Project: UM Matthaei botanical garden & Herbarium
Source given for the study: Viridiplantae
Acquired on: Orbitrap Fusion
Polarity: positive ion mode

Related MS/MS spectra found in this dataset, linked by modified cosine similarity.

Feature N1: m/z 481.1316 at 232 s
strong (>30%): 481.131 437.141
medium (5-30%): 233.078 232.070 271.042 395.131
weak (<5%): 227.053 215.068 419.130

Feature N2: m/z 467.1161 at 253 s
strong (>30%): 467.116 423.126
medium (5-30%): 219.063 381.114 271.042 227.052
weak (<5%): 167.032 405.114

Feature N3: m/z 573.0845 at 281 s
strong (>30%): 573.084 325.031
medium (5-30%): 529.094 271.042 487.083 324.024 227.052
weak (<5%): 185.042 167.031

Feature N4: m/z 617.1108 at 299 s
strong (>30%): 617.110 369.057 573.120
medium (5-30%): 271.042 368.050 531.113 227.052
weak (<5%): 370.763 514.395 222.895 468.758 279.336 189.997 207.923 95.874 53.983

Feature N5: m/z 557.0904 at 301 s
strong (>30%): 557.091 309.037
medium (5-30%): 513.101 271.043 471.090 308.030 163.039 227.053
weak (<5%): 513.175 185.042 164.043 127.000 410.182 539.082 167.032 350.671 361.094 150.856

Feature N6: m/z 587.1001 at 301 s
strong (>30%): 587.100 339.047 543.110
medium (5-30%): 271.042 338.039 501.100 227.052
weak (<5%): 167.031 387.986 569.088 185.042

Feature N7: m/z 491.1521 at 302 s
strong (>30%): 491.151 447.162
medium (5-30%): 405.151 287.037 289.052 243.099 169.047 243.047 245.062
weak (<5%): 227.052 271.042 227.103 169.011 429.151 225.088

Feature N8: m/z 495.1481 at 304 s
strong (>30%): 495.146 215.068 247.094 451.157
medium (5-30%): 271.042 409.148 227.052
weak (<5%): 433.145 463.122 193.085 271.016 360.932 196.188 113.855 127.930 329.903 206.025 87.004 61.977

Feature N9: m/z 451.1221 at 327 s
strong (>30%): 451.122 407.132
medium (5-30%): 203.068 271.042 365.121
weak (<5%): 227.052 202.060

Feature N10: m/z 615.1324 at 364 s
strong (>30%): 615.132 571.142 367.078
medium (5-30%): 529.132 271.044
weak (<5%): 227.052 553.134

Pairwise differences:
N6 = N3 +CH2 (14.016)
N3 = N5 +O (15.994)
N4 = N3 +C2H4O (44.026)
N10 = N3 +C3H6 (42.048)
N6 = N2 +C6O3 (119.984)
N6 = N9 +C6O4 (135.978)
N10 = N1 +C7H2O3 (134.001)
N10 = N7 +C5O4 (123.980)
N10 = N8 +C6O3 (119.984)

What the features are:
N3: Level 3: C24H22O15 | [M+Na]+ | Quercetin 3-O-malonylglucoside or isomer | O=C(O)CC(=O)OCC1OC(Oc2c(-c3ccc(O)c(O)c3)oc3cc(O)cc(O)c3c2=O)C(O)C(O)C1O. Compound class: Phenylpropanoids and polyketides > Flavonoids.
N6: Peaks explained: 543.110 C24H24NaO13+, 339.047 C16H12NaO7+, 271.042 C9H12NaO8+. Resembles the [M+Na]+ spectrum of Quercetin 3-O-malonylglucoside (O=C(O)CC(=O)OCC1OC(Oc2c(-c3ccc(O)c(O)c3)oc3cc(O)cc(O)c3c2=O)C(O)C(O)C1O, m/z 573.0851); the precursor differs by +CH2. Ion C25H24NaO15+, neutral C25H24O15. Treat the relationship as a lead only.
N5: Ion C24H22NaO14+, likely [M+Na]+ of C24H22O14; structure open. Likely class: Flavonoids.
N4: Ion C26H26NaO16+, likely [M+Na]+ of C26H26O16; structure open. Likely class: Flavonoids.
N10: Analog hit: Quercetin 3-O-malonylglucoside | O=C(O)CC(=O)OCC1OC(Oc2c(-c3ccc(O)c(O)c3)oc3cc(O)cc(O)c3c2=O)C(O)C(O)C1O | [M+Na]+ | delta +42.0470 | +C3H6. So [M+Na]+ of C27H28O15. Treat the relationship as a lead only.
N2: Ion C19H24NaO12+, likely [M+Na]+ of C19H24O12; structure open. Likely class: Organooxygen compounds.
N9: Ion C19H24NaO11+, likely [M+Na]+ of C19H24O11; structure open. Likely class: Organooxygen compounds.
N1: Ion C20H26NaO12+, likely [M+Na]+ of C20H26O12; structure open. Likely class: Organooxygen compounds. Estimated probability 0.97.
N7: Ion C22H28NaO11+, likely [M+Na]+ of C22H28O11; structure open.
N8: Ion C21H28NaO12+, likely [M+Na]+ of C21H28O12; structure open. Estimated probability 0.93.
